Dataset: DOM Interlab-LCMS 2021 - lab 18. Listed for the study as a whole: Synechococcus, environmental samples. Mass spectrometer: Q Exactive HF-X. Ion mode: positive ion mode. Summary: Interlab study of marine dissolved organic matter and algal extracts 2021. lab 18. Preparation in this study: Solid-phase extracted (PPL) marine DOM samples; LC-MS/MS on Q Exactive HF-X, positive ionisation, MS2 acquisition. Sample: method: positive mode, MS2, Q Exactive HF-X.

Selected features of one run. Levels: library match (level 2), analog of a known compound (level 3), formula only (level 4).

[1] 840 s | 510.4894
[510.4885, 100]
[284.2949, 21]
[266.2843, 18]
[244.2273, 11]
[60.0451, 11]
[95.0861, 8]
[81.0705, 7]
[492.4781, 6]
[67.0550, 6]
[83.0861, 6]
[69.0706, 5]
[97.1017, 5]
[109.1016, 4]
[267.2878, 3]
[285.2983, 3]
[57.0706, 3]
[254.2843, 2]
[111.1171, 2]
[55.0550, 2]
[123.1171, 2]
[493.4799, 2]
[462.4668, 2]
Ion formula C32H64NO3+; adduct and structure open. Likely class: Sphingolipids.
Peak formulas, by exact mass: 510.4885: C32H64NO3+ precursor; 492.4781: C32H62NO2+ loss of H2O; 462.4668: C31H60NO+ loss of CH4O2; 284.2949: C18H38NO+; 266.2843: C18H36N+; 254.2843: C17H36N+; 244.2273: C14H30NO2+; 123.1171: C9H15+; 111.1171: C8H15+; 109.1016: C8H13+; 97.1017: C7H13+; 95.0861: C7H11+; 83.0861: C6H11+; 81.0705: C6H9+; 69.0706: C5H9+; 67.0550: C5H7+; 60.0451: C2H6NO+; 57.0706: C4H9+; 55.0550: C4H7+

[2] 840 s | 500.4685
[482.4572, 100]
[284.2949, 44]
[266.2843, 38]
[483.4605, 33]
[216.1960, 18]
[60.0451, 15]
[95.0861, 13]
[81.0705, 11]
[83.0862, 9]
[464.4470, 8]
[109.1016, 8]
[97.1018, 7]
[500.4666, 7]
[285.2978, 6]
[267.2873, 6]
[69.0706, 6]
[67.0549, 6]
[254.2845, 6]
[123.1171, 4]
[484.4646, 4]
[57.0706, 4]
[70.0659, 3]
C30H62NO4+; most likely C30H61NO4 as [M+H]+. No structure assigned. Likely class: Sphingolipids.
Peak formulas, by exact mass: 500.4666: C30H62NO4+ precursor; 482.4572: C30H60NO3+ loss of H2O; 464.4470: C30H58NO2+ loss of 2 H2O; 284.2949: C18H38NO+; 266.2843: C18H36N+; 254.2845: C17H36N+; 216.1960: C12H26NO2+; 123.1171: C9H15+; 109.1016: C8H13+; 97.1018: C7H13+; 95.0861: C7H11+; 83.0862: C6H11+; 81.0705: C6H9+; 69.0706: C5H9+; 67.0549: C5H7+; 60.0451: C2H6NO+

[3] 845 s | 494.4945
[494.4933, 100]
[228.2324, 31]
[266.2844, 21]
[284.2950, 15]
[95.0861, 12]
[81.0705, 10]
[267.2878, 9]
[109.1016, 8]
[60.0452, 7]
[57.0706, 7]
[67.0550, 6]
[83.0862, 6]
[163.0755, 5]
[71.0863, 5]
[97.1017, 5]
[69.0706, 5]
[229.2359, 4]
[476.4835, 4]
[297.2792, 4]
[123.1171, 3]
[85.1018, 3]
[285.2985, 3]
Ion formula C32H64NO2+; adduct and structure open. Possibly formed in the source.
Peak formulas, by exact mass: 494.4933: C32H64NO2+ precursor; 476.4835: C32H62NO+ loss of H2O; 297.2792: C19H37O2+; 284.2950: C18H38NO+; 266.2844: C18H36N+; 228.2324: C14H30NO+; 123.1171: C9H15+; 109.1016: C8H13+; 97.1017: C7H13+; 95.0861: C7H11+; 85.1018: C6H13+; 83.0862: C6H11+; 81.0705: C6H9+; 71.0863: C5H11+; 69.0706: C5H9+; 67.0550: C5H7+; 60.0452: C2H6NO+; 57.0706: C4H9+

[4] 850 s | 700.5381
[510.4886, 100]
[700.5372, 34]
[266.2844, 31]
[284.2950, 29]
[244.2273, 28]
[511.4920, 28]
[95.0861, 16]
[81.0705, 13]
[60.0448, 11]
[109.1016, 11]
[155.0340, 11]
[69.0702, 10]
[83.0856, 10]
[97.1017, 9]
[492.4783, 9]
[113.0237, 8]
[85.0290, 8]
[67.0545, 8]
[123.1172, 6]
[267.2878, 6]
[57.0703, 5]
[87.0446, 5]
Ion formula C39H74NO9+; adduct and structure open. This ion alone may not settle the call.
Peak formulas, by exact mass: 700.5372: C39H74NO9+ precursor; 510.4886: C32H64NO3+; 492.4783: C32H62NO2+; 284.2950: C18H38NO+; 266.2844: C18H36N+; 244.2273: C14H30NO2+; 155.0340: C7H7O4+; 123.1172: C9H15+; 113.0237: C5H5O3+; 109.1016: C8H13+; 97.1017: C7H13+; 95.0861: C7H11+; 87.0446: C4H7O2+; 85.0290: C4H5O2+; 83.0856: C6H11+; 81.0705: C6H9+; 69.0702: C5H9+; 67.0545: C5H7+; 60.0448: C2H6NO+; 57.0703: C4H9+

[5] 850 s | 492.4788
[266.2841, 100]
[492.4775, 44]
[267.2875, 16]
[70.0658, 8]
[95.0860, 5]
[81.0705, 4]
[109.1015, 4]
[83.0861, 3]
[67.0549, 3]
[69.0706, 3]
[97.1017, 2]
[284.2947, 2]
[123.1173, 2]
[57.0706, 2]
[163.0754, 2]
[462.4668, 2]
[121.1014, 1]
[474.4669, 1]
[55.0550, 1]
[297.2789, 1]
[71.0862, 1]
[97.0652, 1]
Ion formula C32H62NO2+; adduct and structure open.
Peak formulas, by exact mass: 492.4775: C32H62NO2+ precursor; 266.2841: C18H36N+; 95.0860: C7H11+; 81.0705: C6H9+; 70.0658: C4H8N+

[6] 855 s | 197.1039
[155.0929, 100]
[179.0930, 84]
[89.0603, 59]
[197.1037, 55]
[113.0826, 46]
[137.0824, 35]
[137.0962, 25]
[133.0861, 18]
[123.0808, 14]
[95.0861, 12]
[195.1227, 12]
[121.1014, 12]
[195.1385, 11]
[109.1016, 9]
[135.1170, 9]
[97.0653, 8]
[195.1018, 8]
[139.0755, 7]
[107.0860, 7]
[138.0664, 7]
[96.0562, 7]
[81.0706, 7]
C8H13N4O2+; most likely C8H12N4O2 as [M+H]+. No structure assigned.
Peak formulas, by exact mass: 197.1037: C8H13N4O2+ precursor; 179.0930: C8H11N4O+ loss of H2O; 155.0929: C6H11N4O+ loss of C2H2O; 138.0664: C6H8N3O+ loss of C2H5NO; 137.0824: C6H9N4+ loss of C2H4O2; 113.0826: C4H9N4+ loss of C4H4O2; 97.0653: C6H9O+; 96.0562: C4H6N3+; 81.0706: C6H9+

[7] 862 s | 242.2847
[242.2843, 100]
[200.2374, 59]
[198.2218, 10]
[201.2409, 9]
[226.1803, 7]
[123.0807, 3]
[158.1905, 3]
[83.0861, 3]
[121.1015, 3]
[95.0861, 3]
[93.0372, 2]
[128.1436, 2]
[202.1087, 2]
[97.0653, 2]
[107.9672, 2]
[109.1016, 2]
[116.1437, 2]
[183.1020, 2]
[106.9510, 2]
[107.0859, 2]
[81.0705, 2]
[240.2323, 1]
Ion formula C16H36N+; adduct and structure open. Likely class: Organonitrogen compounds.
Peak formulas, by exact mass: 242.2843: C16H36N+ precursor; 200.2374: C13H30N+ loss of C3H6; 198.2218: C13H28N+ loss of C3H8; 158.1905: C10H24N+ loss of C6H12; 83.0861: C6H11+

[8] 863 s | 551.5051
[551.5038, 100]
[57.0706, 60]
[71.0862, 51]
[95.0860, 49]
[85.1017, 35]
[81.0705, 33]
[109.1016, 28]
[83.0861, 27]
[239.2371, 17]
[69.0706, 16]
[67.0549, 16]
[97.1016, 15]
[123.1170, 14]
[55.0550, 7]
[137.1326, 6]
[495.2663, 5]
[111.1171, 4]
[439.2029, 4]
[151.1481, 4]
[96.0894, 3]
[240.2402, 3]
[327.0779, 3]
Ion formula C35H67O4+; adduct and structure open. Likely class: Glycerolipids.
Peak formulas, by exact mass: 551.5038: C35H67O4+ precursor; 239.2371: C16H31O+; 151.1481: C11H19+; 137.1326: C10H17+; 123.1170: C9H15+; 111.1171: C8H15+; 109.1016: C8H13+; 97.1016: C7H13+; 95.0860: C7H11+; 85.1017: C6H13+; 83.0861: C6H11+; 81.0705: C6H9+; 71.0862: C5H11+; 69.0706: C5H9+; 67.0549: C5H7+; 57.0706: C4H9+; 55.0550: C4H7+

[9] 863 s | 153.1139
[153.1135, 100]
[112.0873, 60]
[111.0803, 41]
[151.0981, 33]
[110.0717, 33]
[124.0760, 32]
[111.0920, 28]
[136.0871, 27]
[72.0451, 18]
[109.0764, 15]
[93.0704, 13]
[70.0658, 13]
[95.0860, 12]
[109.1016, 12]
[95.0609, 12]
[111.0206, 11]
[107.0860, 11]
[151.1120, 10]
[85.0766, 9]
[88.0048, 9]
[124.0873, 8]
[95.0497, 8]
Ion formula C7H13N4+; adduct and structure open.
Peak formulas, by exact mass: 153.1135: C7H13N4+ precursor; 136.0871: C7H10N3+ loss of NH3; 124.0873: C6H10N3+ loss of CH3N; 112.0873: C5H10N3+ loss of C2H3N; 111.0920: C6H11N2+ loss of CH2N2; 110.0717: C5H8N3+ loss of C2H5N; 109.0764: C6H9N2+ loss of CH4N2; 95.0609: C5H7N2+ loss of C2H6N2; 85.0766: C4H9N2+ loss of C3H4N2; 70.0658: C4H8N+ loss of C3H5N3

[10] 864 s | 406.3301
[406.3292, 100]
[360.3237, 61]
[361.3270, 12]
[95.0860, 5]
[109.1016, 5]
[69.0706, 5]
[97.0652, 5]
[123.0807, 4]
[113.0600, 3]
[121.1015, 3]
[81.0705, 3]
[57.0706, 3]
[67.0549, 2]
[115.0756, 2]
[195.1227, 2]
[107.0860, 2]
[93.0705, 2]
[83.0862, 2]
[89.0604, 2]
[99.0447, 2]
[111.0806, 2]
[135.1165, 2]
Ion formula C23H45NNaO3+; adduct and structure open. This ion alone may not settle the call.
Peak formulas, by exact mass: 406.3292: C23H45NNaO3+ precursor; 360.3237: C22H43NNaO+ loss of CH2O2; 123.0807: C8H11O+; 121.1015: C9H13+; 113.0600: C6H9O2+; 109.1016: C8H13+; 97.0652: C6H9O+; 95.0860: C7H11+; 81.0705: C6H9+; 69.0706: C5H9+; 57.0706: C4H9+

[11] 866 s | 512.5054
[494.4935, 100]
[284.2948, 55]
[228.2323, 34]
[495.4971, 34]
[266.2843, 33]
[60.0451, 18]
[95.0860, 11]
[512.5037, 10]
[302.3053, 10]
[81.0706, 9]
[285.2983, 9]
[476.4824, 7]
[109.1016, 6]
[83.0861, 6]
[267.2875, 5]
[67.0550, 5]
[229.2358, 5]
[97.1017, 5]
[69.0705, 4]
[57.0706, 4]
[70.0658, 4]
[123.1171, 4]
C32H65NO3, [M+H]+: Cer 32:0;O2 or an isomer (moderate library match). Sum composition; the individual chains are not resolved. (ceramide).
Peak formulas, by exact mass: 512.5037: C32H66NO3+ precursor; 494.4935: C32H64NO2+ loss of H2O; 476.4824: C32H62NO+ loss of 2 H2O; 302.3053: C18H40NO2+; 284.2948: C18H38NO+; 266.2843: C18H36N+; 228.2323: C14H30NO+; 123.1171: C9H15+; 109.1016: C8H13+; 97.1017: C7H13+; 95.0860: C7H11+

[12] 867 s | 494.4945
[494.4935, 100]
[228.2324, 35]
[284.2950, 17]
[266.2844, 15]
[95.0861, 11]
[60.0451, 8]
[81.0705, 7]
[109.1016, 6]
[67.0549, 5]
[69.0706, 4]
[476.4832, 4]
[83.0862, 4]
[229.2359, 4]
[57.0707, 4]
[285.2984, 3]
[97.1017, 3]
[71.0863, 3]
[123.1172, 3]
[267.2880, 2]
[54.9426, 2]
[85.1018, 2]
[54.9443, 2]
Ion formula C32H64NO2+; adduct and structure open.
Peak formulas, by exact mass: 494.4935: C32H64NO2+ precursor; 476.4832: C32H62NO+ loss of H2O; 284.2950: C18H38NO+; 266.2844: C18H36N+; 228.2324: C14H30NO+; 123.1172: C9H15+; 109.1016: C8H13+; 97.1017: C7H13+; 95.0861: C7H11+; 85.1018: C6H13+; 83.0862: C6H11+; 81.0705: C6H9+; 71.0863: C5H11+; 69.0706: C5H9+; 67.0549: C5H7+; 60.0451: C2H6NO+; 57.0707: C4H9+

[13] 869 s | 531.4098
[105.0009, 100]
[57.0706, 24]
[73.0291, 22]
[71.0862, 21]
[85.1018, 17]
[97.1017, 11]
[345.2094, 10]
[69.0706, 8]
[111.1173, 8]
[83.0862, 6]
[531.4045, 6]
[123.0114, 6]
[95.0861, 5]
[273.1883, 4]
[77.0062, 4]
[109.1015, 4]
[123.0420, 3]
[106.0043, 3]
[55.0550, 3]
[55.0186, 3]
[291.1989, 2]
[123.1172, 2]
C30H58O5S, [M+H]+: O(CCCCCCCCCCCC)C(=O)CCSCCC(=O)OCCCCCCC(O)CCCCC or an isomer (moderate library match). The spectrum does not place double bonds or branches. (Organic acids and derivatives / Carboxylic acids and derivatives).
Peak formulas, by exact mass: 531.4045: C30H59O5S+ precursor; 345.2094: C18H33O4S+; 291.1989: C15H31O3S+; 273.1883: C15H29O2S+; 123.0114: C3H7O3S+; 111.1173: C8H15+; 105.0009: C3H5O2S+; 97.1017: C7H13+; 85.1018: C6H13+; 83.0862: C6H11+; 77.0062: C2H5OS+; 73.0291: C3H5O2+; 71.0862: C5H11+

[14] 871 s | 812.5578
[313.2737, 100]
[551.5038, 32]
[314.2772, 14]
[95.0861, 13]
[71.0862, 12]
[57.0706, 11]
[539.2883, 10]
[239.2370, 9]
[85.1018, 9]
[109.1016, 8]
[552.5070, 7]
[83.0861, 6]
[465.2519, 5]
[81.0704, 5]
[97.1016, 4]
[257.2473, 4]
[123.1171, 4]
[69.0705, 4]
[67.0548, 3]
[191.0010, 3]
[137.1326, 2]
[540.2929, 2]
Lipid: SQDG 16:0_16:0 (C41H78O12S, [M+NH4]+).
Peak formulas, by exact mass: 551.5038: C35H67O4+; 539.2883: C25H47O10S+; 465.2519: C22H41O8S+; 313.2737: C19H37O3+; 239.2370: C16H31O+; 109.1016: C8H13+; 97.1016: C7H13+; 95.0861: C7H11+; 85.1018: C6H13+; 83.0861: C6H11+; 81.0704: C6H9+; 71.0862: C5H11+; 57.0706: C4H9+

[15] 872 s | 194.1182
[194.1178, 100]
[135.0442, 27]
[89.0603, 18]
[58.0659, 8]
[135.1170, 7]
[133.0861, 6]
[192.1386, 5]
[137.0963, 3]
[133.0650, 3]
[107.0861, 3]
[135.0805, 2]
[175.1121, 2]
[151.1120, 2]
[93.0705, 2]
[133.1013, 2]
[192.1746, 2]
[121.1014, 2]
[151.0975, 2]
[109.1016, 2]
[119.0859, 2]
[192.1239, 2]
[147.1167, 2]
Ion formula C11H16NO2+; adduct and structure open.
Chance of each structure for C11H16NO2 [M]+: (4-carboxyphenyl)methyl-trimethylazanium, C[N+](C)(C)Cc1ccc(C(=O)O)cc1 (15%); other (85%)
Peak formulas, by exact mass: 194.1178: C11H16NO2+ precursor; 151.1120: C10H15O+ loss of HNCO; 137.0963: C9H13O+ loss of C2H3NO; 135.1170: C10H15+ loss of CHNO2; 135.0805: C9H11O+ loss of C2H5NO; 135.0442: C8H7O2+ loss of C3H9N; 133.1013: C10H13+ loss of CH3NO2; 133.0650: C9H9O+ loss of C2H7NO; 121.1014: C9H13+ loss of C2H3NO2; 119.0859: C9H11+ loss of C2H5NO2; 109.1016: C8H13+ loss of C3H3NO2; 107.0861: C8H11+ loss of C3H5NO2; 93.0705: C7H9+; 58.0659: C3H8N+

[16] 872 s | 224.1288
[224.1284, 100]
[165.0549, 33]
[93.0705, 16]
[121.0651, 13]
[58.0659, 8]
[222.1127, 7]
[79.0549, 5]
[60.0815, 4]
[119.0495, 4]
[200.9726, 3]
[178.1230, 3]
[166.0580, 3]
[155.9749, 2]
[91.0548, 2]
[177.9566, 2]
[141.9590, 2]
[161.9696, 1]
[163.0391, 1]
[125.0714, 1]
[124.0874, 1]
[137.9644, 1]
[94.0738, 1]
Ion formula C12H18NO3+; adduct and structure open.
Peak formulas, by exact mass: 224.1284: C12H18NO3+ precursor; 178.1230: C11H16NO+ loss of CH2O2; 165.0549: C9H9O3+ loss of C3H9N; 121.0651: C8H9O+; 119.0495: C8H7O+; 93.0705: C7H9+; 91.0548: C7H7+; 79.0549: C6H7+; 60.0815: C3H10N+; 58.0659: C3H8N+

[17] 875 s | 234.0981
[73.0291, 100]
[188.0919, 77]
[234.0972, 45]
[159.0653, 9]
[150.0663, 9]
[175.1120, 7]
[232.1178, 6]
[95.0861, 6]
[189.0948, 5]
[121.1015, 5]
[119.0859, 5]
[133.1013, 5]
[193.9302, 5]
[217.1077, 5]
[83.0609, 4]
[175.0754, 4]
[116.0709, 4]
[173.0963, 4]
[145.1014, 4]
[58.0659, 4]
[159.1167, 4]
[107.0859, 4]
Ion formula C9H16NO6+; adduct and structure open.
Peak formulas, by exact mass: 234.0972: C9H16NO6+ precursor; 188.0919: C8H14NO4+ loss of CH2O2; 159.0653: C7H11O4+ loss of C2H5NO2; 95.0861: C7H11+; 73.0291: C3H5O2+
